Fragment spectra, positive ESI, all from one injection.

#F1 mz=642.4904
strong: 253.0700 [C12H13O6+] / 271.0799 [C12H15O7+]
weak: 163.0744 [C10H11O2+] / 181.0483 [C9H9O4+] / 207.0654 [C11H11O4+] / 209.0795 [C11H13O4+] / 235.0598 [C12H11O5+] / 254.0719 / 383.2039 / 495.3294
Best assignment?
Likely formula C36H64O8 ([M+NH4]+, ion C36H68NO8+). Confidence 0.95. Eluted at 883 s.

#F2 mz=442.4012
strong: 95.0863 [C7H11+] / 109.1011 [C8H13+] / 203.1793 [C15H23+] / 407.3647 [C30H47+ (H2O + NH3 lost)] / 409.3808 / 425.3764 [C30H49O+ (NH3 lost)] / 426.3807 / 427.3914
weak: 123.1173 [C9H15+] / 163.1469 [C12H19+]
Annotation?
Composition C30H52NO+; not identified further. Confidence 1.00. Eluted at 968 s.

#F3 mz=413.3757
strong: 149.1318 [C11H17+] / 177.1625 [C13H21+] / 205.1940 [C15H25+] / 413.3773 [C29H49O+ (precursor)]
weak: 95.0865 [C7H11+] / 109.1017 [C8H13+] / 163.1474 [C12H19+] / 191.1790 [C14H23+] / 273.2203 [C19H29O+ (C10H20 lost)] / 395.3664 [C29H47+ (H2O lost)]
Identity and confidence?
Likely formula C29H48O ([M+H]+, ion C29H49O+). Confidence 0.87. Eluted at 952 s.

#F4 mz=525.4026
strong: 207.1000 [C12H15O3+] / 247.1316 [C15H19O3+] / 465.3285
weak: 95.0878 / 137.1350 / 163.1483 [C12H19+] / 208.1032 / 339.2487 / 466.3378 / 467.3433
What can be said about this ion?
Composition C33H53N2O3+; not identified further. This ion alone may not settle the call. Confidence 0.96. Eluted at 911 s.

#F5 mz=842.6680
strong: 662.6112 [C42H80NO4+ (C6H12O6 lost)] / 680.6170 [C42H82NO5+ (C6H10O5 lost)] / 681.6202
weak: 349.1258 / 367.1357 / 379.1026 / 509.2386 / 663.6103 [C46H79O2+ (C2H13NO8 lost)] / 682.6250 / 842.6736 [C48H92NO10+ (precursor)]
What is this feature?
Composition C48H92NO10+; not identified further. Confidence 0.96. Eluted at 932 s.

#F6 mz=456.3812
strong: 165.0901 [C10H13O2+]
weak: 95.0867 / 151.1461 [C11H19+] / 166.0937 / 179.1055 / 205.1214 [C13H17O2+] / 206.1236 / 233.1527 / 439.3556 [C30H47O2+ (NH3 lost)] / 440.3587
Annotation?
Composition C30H50NO2+; not identified further. Confidence 0.94. Eluted at 876 s.

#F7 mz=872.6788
strong: 692.6185 [C43H82NO5+ (C6H12O6 lost)] / 693.6221
weak: 261.2206 / 278.2458 / 674.6091 [C43H80NO4+ (C6H14O7 lost)] / 675.6132 / 676.6123 / 694.6255 / 854.6721 [C49H92NO10+ (H2O lost)] / 855.6738
What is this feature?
[M+H]+ of HexCer 43:2;O5, C49H93NO11. Confidence 0.91. Eluted at 892 s.

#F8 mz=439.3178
strong: 411.3253 [C28H43O2+ (CO lost)] / 439.3200 [C29H43O3+ (precursor)]
weak: 81.0720 / 109.1018 [C8H13+] / 121.1009 [C9H13+] / 123.1163 [C9H15+] / 137.1312 [C10H17+] / 149.1321 [C11H17+] / 221.1162 [C13H17O3+] / 289.1783 [C18H25O3+ (C11H18 lost)]
What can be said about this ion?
Composition C29H43O3+; not identified further. Confidence 1.00. Eluted at 888 s.
Candidates for C29H42O3 [M+H]+, with the chance of each: 0.17 CC(C)=CCCC(C)=CCCC(C)=CCCC1(C)CCc2c(C=O)c(O)c(C)c(C)c2O1; 0.03 CC(C)=CCCC(C)=CCCC(C)=CCCC1(C)CCc2c(C)c(OC=O)cc(C)c2O1; 0.03 CC(C)=CCCC(C)=CCCC(C)=CCCC1(C)CCc2c(C)c(O)c(C=O)c(C)c2O1; 0.77 something else

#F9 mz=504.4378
strong: 191.1779 [C14H23+] / 219.2093 [C16H27+] / 409.3803 [C30H49+ (C2H9NO3 lost)] / 410.3857 / 427.3918 [C30H51O+ (C2H7NO2 lost)] / 428.3947 / 469.4052 [C32H53O2+ (H2O + NH3 lost)]
weak: 205.1941 [C15H25+] / 407.3649 [C30H47+ (C2H11NO3 lost)] / 425.3730 [C30H49O+ (C2H9NO2 lost)]
Best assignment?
Likely formula C32H54O3 ([M+NH4]+, ion C32H58NO3+). Confidence 0.98. Eluted at 900 s.

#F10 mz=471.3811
strong: 383.3672 [C28H47+ (C3H4O3 lost)] / 393.3498 [C29H45+ (C2H6O3 lost)] / 411.3610 [C29H47O+ (C2H4O2 lost)] / 412.3661 / 453.3709 [C31H49O2+ (H2O lost)] / 471.3834 [C31H51O3+ (precursor)]
weak: 95.0863 [C7H11+] / 147.1166 [C11H15+] / 149.1318 [C11H17+] / 249.2195 [C17H29O+]
Best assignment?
Composition C31H51O3+; not identified further. Confidence 1.00. Eluted at 949 s.

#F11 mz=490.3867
strong: 177.0536 [C10H9O3+] / 195.0644 [C10H11O4+] / 473.3619 [C30H49O4+ (NH3 lost)]
weak: 97.1022 / 137.0597 [C8H9O2+] / 145.0286 / 178.0572 / 196.0664 / 474.3652 / 475.3934
Best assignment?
Likely formula C30H48O4 ([M+NH4]+, ion C30H52NO4+). Confidence 0.91. Eluted at 935 s.
Candidates for C30H48O4 [M+NH4]+, with the chance of each: 0.13 COc1cc(C=CC(=O)OCC=C(C)CCCC(C)CCCC(C)CCCC(C)C)ccc1O (in silico); 0.87 something else

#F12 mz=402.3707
strong: 81.0723 / 95.0866 [C7H11+] / 107.0859 [C8H11+] / 109.1013 [C8H13+] / 123.1166 [C9H15+] / 135.1152 [C10H15+] / 137.1322 [C10H17+] / 149.1329 [C11H17+] / 163.1459 [C12H19+] / 385.3438 [C27H45O+ (NH3 lost)]
What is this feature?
Composition C27H48NO+; not identified further. Confidence 0.91. Eluted at 905 s.

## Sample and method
Species: Euphorbia milii
MS platform: Maxis II q-TOF
Preparation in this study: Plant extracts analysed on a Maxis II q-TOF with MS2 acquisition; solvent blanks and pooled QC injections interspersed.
Material: stem
Data set: Various plant parts
